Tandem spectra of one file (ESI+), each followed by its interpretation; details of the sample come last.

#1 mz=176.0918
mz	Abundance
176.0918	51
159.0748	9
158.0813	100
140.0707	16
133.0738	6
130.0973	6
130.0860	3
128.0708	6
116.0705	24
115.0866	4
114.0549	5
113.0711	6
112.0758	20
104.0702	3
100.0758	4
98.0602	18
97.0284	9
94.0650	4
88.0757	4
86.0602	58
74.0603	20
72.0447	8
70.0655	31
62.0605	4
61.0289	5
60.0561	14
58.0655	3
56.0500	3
Fragment formulas: 158.0813 C7H12NO3+, 116.0705 C5H10NO2+, 112.0758 C6H10NO+, 86.0602 C4H8NO+, 74.0603 C3H8NO+, 70.0655 C4H8N+. Ion formula C7H14NO4+; adduct and structure open. Eluted at 0.3 min.

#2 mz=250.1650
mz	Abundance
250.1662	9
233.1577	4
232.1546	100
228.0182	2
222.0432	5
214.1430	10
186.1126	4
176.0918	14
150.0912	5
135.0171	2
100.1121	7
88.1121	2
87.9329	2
Fragment formulas: 232.1546 C11H22NO4+, 214.1430 C11H20NO3+, 176.0918 C7H14NO4+, 100.1121 C6H14N+. Likely formula C11H23NO5 ([M+H]+, ion C11H24NO5+). Eluted at 0.5 min.
Ranked candidates for C11H23NO5 [M+H]+: 3,4,5,6-tetrahydroxy-2-(pentylamino)hexanal, CCCCCNC(C=O)C(O)C(O)C(O)CO 0.09 | CC(C)CCNCC1OC(O)(CO)C(O)C1O 0.04 | CC(C)CCNC(C=O)C(O)C(O)C(O)CO (in silico) 0.03 | something else 0.84

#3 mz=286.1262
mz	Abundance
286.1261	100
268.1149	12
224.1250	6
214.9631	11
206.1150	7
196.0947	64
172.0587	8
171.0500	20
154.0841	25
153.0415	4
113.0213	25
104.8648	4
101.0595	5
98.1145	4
Fragments: 268.1149 C11H19NNaO5+, 196.0947 C8H15NNaO3+, 154.0841 C6H13NNaO2+, 113.0213 C3H6NaO3+. Ion formula C11H21NNaO6+; adduct and structure open. Eluted at 0.4 min.

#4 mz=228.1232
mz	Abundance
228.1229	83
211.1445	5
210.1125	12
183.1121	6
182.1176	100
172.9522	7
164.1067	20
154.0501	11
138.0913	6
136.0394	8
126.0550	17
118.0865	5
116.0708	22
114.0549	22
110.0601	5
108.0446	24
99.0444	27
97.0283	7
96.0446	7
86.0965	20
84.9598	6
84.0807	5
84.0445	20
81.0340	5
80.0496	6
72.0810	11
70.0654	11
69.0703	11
Fragments: 182.1176 C10H16NO2+, 116.0708 C5H10NO2+, 114.0549 C5H8NO2+, 108.0446 C6H6NO+, 99.0444 C5H7O2+, 84.0445 C4H6NO+. Ion formula C11H18NO4+; adduct and structure open. Eluted at 0.4 min.

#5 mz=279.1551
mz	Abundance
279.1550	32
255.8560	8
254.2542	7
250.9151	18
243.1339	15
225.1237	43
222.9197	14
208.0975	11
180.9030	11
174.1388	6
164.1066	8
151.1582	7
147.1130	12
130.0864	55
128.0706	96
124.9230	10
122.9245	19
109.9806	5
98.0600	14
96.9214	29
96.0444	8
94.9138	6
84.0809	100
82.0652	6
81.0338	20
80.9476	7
Fragments: 225.1237 C11H17N2O3+, 130.0864 C6H12NO2+, 128.0706 C6H10NO2+, 84.0809 C5H10N+. Likely formula C11H22N2O6 ([M+H]+, ion C11H23N2O6+). Eluted at 0.2 min.
Ranked candidates for C11H22N2O6 [M+H]+: NC(CCCCNCC(=O)C(O)C(O)CO)C(=O)O 0.40 | NC(CCCCNCC1(O)OCC(O)C1O)C(=O)O 0.23 | something else 0.37

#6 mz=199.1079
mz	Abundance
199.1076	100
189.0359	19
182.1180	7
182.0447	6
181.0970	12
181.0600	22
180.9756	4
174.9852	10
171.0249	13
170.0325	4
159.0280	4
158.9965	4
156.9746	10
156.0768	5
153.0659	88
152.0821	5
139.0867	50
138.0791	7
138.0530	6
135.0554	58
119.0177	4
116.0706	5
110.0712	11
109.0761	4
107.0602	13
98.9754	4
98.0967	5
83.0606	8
Ion formula C9H15N2O3+; adduct and structure open. Eluted at 0.3 min.

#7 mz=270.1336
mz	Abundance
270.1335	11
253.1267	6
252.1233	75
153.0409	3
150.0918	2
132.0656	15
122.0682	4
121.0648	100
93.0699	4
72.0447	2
Peaks explained: 252.1233 C13H18NO4+, 132.0656 C5H10NO3+, 121.0648 C8H9O+. Likely formula C13H19NO5 ([M+H]+, ion C13H20NO5+). Eluted at 0.4 min.

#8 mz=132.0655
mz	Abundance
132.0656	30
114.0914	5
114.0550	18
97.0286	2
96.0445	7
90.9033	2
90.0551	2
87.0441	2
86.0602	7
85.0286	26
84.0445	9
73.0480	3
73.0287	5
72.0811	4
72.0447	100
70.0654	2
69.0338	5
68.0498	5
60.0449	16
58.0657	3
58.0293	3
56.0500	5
Peaks explained: 114.0550 C5H8NO2+, 85.0286 C4H5O2+, 72.0447 C3H6NO+, 60.0449 C2H6NO+. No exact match. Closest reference: Kanosamine, NC(C(O)C=O)C(O)C(O)CO ([M+H-H2O]+ 162.0761), shifted by -30.0106 (-CH2O). Ion formula C5H10NO3+. The formula is firmer than the structure. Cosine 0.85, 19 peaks. Eluted at 0.3 min.

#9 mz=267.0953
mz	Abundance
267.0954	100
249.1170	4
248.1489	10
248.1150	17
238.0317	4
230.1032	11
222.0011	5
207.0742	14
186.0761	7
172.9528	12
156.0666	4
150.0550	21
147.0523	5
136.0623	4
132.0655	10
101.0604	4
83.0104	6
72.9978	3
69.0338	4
Ion formula C10H16N2NaO5+; adduct and structure open. This ion alone may not settle the call. Eluted at 0.3 min.

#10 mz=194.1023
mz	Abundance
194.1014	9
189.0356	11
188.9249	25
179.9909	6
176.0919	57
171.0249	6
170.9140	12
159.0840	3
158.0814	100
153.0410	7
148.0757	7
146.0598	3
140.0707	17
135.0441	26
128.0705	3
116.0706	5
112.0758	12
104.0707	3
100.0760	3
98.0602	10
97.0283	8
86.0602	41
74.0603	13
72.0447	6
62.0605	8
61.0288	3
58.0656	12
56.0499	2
Main product ions: 176.0919 C7H14NO4+, 158.0814 C7H12NO3+. Likely formula C7H15NO5 ([M+H]+, ion C7H16NO5+). Eluted at 0.3 min.
Ranked candidates for C7H15NO5 [M+H]+: 5-(ethylamino)oxane-2,3,4,6-tetrol, CCNC1C(O)OC(O)C(O)C1O 0.05 | 2-(ethylaminooxy)-3,4,5-trihydroxypentanal, CCNOC(C=O)C(O)C(O)CO 0.04 | N-Methylglucosamine, CNC(C=O)C(O)C(O)C(O)CO 0.03 | something else 0.88

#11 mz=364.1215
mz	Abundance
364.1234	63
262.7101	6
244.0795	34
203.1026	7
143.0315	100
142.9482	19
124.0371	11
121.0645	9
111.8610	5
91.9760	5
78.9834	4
Fragment formulas: 244.0795 C8H15NNaO6+, 143.0315 C4H8NaO4+. Likely formula C12H23NO10 ([M+Na]+, ion C12H23NNaO10+). Eluted at 0.3 min.

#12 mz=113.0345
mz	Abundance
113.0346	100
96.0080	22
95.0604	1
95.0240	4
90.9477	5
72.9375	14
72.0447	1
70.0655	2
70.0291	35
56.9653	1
Assigned ions: 96.0080 C4H2NO2+, 70.0291 C3H4NO+. Uracil, C4H4N2O2, [M+H]+, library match (level 2). SMILES O=c1cc[nH]c(=O)[nH]1 A positional isomer or stereoisomer could give the same spectrum. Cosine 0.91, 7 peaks. Eluted at 0.4 min.

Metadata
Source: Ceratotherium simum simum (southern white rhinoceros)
Acquired on: Q Exactive
Sample metadata: material: feces; sex: female; method: C18 reverse phase, positive ESI, Q Exactive; health: healthy; extract: methanol-water (1:1)
Project: SD Zoo - Rhino fecal samples 2019
